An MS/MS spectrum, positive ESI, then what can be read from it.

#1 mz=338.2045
52.9891 0.07
70.0652 0.08 C4H8N+
72.0808 0.07 C4H10N+
140.0686 0.37 C5H11NNaO2+
239.1365 1.00 C10H20N2NaO3+ loss of C5H9NO
338.2052 0.95 C15H29N3NaO4+ precursor
-> Ion C15H29N3NaO4+, likely [M+Na]+ of C15H29N3O4; structure open. Retention 70 s. Energy setting: 50.
Possible structures for C15H29N3O4 [M+Na]+ (probability): 0.46 CC(C)C(N)C(=O)NC(C(=O)NC(C(=O)O)C(C)C)C(C)C; 0.54 not listed

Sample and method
Species: Escherichia coli
MS platform: Thermo Orbitrap Exploris 240
Strain: clinical isolate
Treatment: untreated growth control
Material: culture supernatant
Time: 4 h
Data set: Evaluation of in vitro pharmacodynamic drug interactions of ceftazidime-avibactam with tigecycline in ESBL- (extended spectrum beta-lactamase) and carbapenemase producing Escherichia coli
